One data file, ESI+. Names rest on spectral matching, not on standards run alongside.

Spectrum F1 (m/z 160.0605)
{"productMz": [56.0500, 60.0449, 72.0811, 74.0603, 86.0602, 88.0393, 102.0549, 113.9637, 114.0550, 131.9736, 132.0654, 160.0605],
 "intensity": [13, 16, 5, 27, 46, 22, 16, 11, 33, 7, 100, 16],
 "assignment": ["C3H6N+", "C2H6NO+", "C4H10N+ (C2O4 lost)", "C3H8NO+ (C3H2O3 lost)", "C4H8NO+ (C2H2O3 lost)", "C3H6NO2+ (C3H4O2 lost)", "C4H8NO2+ (C2H2O2 lost)", "", "C5H8NO2+ (CH2O2 lost)", "", "C5H10NO3+ (CO lost)", "C6H10NO4+ precursor"]}
The ion is C6H10NO4+. May be an in-source fragment. Retention 0.7 min.

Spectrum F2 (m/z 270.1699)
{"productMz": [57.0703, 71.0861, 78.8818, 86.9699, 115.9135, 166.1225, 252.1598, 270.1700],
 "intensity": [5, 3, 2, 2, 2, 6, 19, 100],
 "assignment": ["C4H9+", "C5H11+", "", "", "", "C10H16NO+", "C14H22NO3+ (H2O lost)", "C14H24NO4+ precursor"]}
The ion is C14H24NO4+. Retention 0.7 min.

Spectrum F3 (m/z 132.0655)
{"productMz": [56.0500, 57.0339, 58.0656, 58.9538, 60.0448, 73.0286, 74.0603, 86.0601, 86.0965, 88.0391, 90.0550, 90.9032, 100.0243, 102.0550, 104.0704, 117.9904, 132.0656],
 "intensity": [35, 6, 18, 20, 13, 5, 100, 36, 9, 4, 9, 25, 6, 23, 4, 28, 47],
 "assignment": ["C3H6N+ (C2H4O3 lost)", "C3H5O+ (C2H5NO2 lost)", "C3H8N+ (C2H2O3 lost)", "", "C2H6NO+ (C3H4O2 lost)", "C3H5O2+ (C2H5NO lost)", "C3H8NO+ (C2H2O2 lost)", "C4H8NO+ (CH2O2 lost)", "", "C3H6NO2+ (C2H4O lost)", "C3H8NO2+ (C2H2O lost)", "", "", "C4H8NO2+ (CH2O lost)", "C4H10NO2+ (CO lost)", "", "C5H10NO3+ precursor"]}
The ion is C5H10NO3+. Retention 0.3 min.

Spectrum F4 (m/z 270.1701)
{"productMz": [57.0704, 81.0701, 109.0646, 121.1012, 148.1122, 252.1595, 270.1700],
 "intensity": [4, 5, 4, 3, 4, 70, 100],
 "assignment": ["C4H9+", "C6H9+", "C7H9O+", "C9H13+", "C10H14N+", "C14H22NO3+ (H2O lost)", "C14H24NO4+ precursor"]}
The ion is C14H24NO4+. Retention 3.0 min.

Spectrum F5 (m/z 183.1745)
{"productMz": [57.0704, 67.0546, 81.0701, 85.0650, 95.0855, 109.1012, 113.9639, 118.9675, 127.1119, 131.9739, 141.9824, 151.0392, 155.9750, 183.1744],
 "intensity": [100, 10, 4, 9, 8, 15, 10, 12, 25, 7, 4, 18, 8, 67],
 "assignment": ["C4H9+", "C5H7+", "C6H9+", "C5H9O+ (C7H14 lost)", "C7H11+ (C5H12O lost)", "C8H13+ (C4H10O lost)", "", "", "C8H15O+ (C4H8 lost)", "", "", "", "", "C12H23O+ precursor"]}
The ion is C12H23O+. Retention 4.3 min.
Chance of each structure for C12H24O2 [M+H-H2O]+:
  CCCCCCCC(=O)CCC(C)O (in silico) 7%
  CCCCCCCC(=O)CC(C)(C)O (in silico) 4%
  none of these 89%

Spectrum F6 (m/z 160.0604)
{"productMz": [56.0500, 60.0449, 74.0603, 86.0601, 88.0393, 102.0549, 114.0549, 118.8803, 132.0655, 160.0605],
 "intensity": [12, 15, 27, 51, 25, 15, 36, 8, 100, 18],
 "assignment": ["C3H6N+", "C2H6NO+", "C3H8NO+ (C3H2O3 lost)", "C4H8NO+ (C2H2O3 lost)", "C3H6NO2+ (C3H4O2 lost)", "C4H8NO2+ (C2H2O2 lost)", "C5H8NO2+ (CH2O2 lost)", "", "C5H10NO3+ (CO lost)", "C6H10NO4+ precursor"]}
The ion is C6H10NO4+. May be an in-source fragment. Retention 0.3 min.

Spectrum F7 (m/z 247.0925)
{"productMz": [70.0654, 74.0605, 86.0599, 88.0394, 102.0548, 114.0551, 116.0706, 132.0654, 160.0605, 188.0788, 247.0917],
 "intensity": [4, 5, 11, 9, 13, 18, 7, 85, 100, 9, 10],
 "assignment": ["C4H8N+", "C3H8NO+", "C4H8NO+", "C3H6NO2+", "C4H8NO2+", "C5H8NO2+", "C5H10NO2+", "C5H10NO3+", "C6H10NO4+ (C3H5NO2 lost)", "", "C9H15N2O6+ precursor"]}
The ion is C9H15N2O6+. Class: Carboxylic acids and derivatives. Retention 0.4 min.
Chance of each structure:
  O=C(O)CN(CO)CCN(CC(=O)O)CC(=O)O as [M+H-H2O]+ 17%
  C=[N+](CCN(CC(=O)O)CC(=O)O)CC(=O)O as [M]+ 6%
  none of these 77%

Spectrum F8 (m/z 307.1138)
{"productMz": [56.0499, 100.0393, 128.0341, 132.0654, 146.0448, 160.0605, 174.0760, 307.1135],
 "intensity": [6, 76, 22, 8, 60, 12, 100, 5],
 "assignment": ["C3H6N+", "C4H6NO2+", "C5H6NO3+", "C5H10NO3+", "C5H8NO4+", "C6H10NO4+", "C7H12NO4+", "C11H19N2O8+ precursor"]}
C11H19N2O8+; most likely C11H18N2O8 as [M+H]+. No structure assigned. Retention 0.4 min.
Chance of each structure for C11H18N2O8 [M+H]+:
  O=C(O)CN(CCCN(CC(=O)O)CC(=O)O)CC(=O)O 30%
  2-[3-(1,2-dicarboxyethylamino)propylamino]butanedioic acid, O=C(O)CC(NCCCNC(CC(=O)O)C(=O)O)C(=O)O 11%
  CC(CN(CC(=O)O)CC(=O)O)N(CC(=O)O)CC(=O)O 4%
  none of these 55%

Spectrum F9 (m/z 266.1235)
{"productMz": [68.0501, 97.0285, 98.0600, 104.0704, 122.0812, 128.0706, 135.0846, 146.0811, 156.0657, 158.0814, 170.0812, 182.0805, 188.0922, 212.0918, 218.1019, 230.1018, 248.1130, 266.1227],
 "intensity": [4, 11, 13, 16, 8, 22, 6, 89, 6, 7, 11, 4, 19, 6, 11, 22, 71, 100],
 "assignment": ["C4H6N+", "C5H5O2+", "C5H8NO+", "C4H10NO2+", "C4H12NO3+", "C6H10NO2+", "", "C6H12NO3+", "C7H10NO3+", "C7H12NO3+", "C8H12NO3+ (C2H8O4 lost)", "C9H12NO3+ (CH8O4 lost)", "C8H14NO4+ (C2H6O3 lost)", "C10H14NO4+ (3 H2O lost)", "C9H16NO5+ (CH4O2 lost)", "C10H16NO5+ (2 H2O lost)", "C10H18NO6+ (H2O lost)", "C10H20NO7+ precursor"]}
The ion is C10H20NO7+. Retention 0.3 min.

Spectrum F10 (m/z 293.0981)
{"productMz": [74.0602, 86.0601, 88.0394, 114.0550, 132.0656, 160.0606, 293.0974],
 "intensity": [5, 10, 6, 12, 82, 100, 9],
 "assignment": ["C3H8NO+", "C4H8NO+", "C3H6NO2+", "C5H8NO2+", "C5H10NO3+", "C6H10NO4+ from *CCN(CC(=O)O)CC(=O)O", "C10H17N2O8+ precursor"]}
Neutral formula C10H16N2O8 ([M+H]+); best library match EDTA, SMILES N(CCN(CC(=O)O)CC(=O)O)(CC(=O)O)CC(=O)O. Retention 1.8 min.

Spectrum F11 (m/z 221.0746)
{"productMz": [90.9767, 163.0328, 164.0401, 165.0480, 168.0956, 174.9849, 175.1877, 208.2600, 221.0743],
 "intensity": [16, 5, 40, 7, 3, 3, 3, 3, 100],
 "assignment": ["", "C8H7N2S+ (C3H6O lost)", "C8H8N2S+•", "C8H9N2S+ (C3H4O lost)", "", "", "", "", "C11H13N2OS+ precursor"]}
C11H13N2OS+; most likely C11H12N2OS as [M+H]+. No structure assigned. Retention 2.6 min.
Chance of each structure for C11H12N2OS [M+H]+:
  1-(1-methylbenzimidazol-2-yl)sulfanylpropan-2-one, CC(=O)CSc1nc2ccccc2n1C 7%
  1-[(6-methyl-1H-benzimidazol-2-yl)sulfanyl]propan-2-one, CC(=O)CSc1nc2ccc(C)cc2[nH]1 6%
  none of these 87%

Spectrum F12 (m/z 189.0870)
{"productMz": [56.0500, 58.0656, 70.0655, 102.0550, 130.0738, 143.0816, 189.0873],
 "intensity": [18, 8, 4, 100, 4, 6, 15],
 "assignment": ["C3H6N+", "C3H8N+", "C4H8N+", "C4H8NO2+ (C3H5NO2 lost)", "", "C6H11N2O2+ (CH2O2 lost)", "C7H13N2O4+ precursor"]}
The ion is C7H13N2O4+. May be an in-source fragment. Retention 0.4 min.

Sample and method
Source given for the study: environmental samples
MS platform: Q Exactive
Sample metadata: method: C18 reversed-phase, positive mode, Q Exactive DDA
Title: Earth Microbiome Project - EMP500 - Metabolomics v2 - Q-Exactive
